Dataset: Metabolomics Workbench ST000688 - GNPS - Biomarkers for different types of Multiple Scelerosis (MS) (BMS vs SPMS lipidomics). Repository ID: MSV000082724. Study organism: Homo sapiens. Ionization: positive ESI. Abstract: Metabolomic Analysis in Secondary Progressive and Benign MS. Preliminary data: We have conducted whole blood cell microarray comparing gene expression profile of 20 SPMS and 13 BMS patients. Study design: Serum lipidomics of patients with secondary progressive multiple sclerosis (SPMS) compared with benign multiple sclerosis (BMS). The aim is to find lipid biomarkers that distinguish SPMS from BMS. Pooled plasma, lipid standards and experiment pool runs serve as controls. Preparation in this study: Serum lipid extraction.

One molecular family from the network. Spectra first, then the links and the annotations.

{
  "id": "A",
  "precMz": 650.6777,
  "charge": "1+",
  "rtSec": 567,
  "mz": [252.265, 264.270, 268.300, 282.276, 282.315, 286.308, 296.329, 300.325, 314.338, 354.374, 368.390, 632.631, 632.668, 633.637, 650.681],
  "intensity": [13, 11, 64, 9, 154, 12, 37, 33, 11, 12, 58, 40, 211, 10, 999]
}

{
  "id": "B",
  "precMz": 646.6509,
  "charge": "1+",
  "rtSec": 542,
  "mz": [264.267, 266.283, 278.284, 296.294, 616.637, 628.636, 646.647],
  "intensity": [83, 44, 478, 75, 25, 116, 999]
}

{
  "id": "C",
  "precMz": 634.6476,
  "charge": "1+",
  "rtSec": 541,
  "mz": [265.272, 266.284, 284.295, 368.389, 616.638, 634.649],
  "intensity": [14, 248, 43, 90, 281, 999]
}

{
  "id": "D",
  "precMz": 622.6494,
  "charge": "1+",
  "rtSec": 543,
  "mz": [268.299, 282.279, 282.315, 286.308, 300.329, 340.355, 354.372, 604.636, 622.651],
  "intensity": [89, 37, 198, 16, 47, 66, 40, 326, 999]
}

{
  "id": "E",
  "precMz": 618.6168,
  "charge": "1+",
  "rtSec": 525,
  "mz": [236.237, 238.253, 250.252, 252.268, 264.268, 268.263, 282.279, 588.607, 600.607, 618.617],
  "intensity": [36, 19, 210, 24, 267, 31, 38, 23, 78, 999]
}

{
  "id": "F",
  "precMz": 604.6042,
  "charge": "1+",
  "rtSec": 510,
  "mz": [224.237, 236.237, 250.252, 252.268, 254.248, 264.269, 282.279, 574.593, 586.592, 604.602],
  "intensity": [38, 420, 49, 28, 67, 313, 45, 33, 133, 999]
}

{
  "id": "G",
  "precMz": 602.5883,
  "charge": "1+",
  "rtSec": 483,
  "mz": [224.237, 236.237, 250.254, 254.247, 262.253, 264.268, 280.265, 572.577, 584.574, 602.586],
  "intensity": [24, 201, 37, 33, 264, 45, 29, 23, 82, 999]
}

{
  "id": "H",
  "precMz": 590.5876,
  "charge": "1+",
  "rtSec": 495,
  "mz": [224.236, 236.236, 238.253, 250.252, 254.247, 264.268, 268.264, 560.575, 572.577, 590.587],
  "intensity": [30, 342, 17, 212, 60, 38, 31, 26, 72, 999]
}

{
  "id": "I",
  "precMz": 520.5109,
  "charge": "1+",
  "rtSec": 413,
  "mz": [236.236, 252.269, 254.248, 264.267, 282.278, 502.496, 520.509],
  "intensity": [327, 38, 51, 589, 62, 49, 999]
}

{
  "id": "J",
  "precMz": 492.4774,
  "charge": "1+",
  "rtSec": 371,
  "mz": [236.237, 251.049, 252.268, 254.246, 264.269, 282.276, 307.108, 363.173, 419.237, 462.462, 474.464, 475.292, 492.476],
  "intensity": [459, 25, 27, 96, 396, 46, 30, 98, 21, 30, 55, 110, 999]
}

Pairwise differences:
B vs F: delta m/z 42.047, +C3H6
A vs B: delta m/z 4.027, +H4
F vs G: delta m/z 2.016, +H2
E vs F: delta m/z 14.013, +CH2
F vs H: delta m/z 14.017, +CH2
F vs I: delta m/z 84.093, +C6H12
F vs J: delta m/z 112.127, +C8H16
C vs F: delta m/z 30.043, +C2H6
A vs D: delta m/z 28.028, +C2H4

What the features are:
B: Likely formula C43H85NO3 ([M+H-H2O]+, ion C43H84NO2+). (p = 0.98)
F: Composition C40H78NO2+; not identified further. Class: Sphingolipids.
A: Likely formula C43H87NO2 ([M+H]+, ion C43H88NO2+).
G: Composition C40H76NO2+; not identified further.
E: Fragments are those of a ceramide. Mass fits Cer 41:1;O2, C41H81NO3, as [M+H-H2O]+. Only the total of carbons and double bonds is known.
H: Composition C39H76NO2+; not identified further. (p = 0.99)
I: [M+H-H2O]+ of Cer 34:1;O2, C34H67NO3 (rule-based lipid annotation). Sum composition; the individual chains are not resolved.
J: Level 3: Cer 32:1;O2 | C32H63NO3 | [M+H-H2O]+.
C: Composition C42H84NO2+; not identified further. (p = 1.00)
D: Likely formula C41H83NO2 ([M+H]+, ion C41H84NO2+). (p = 0.97)
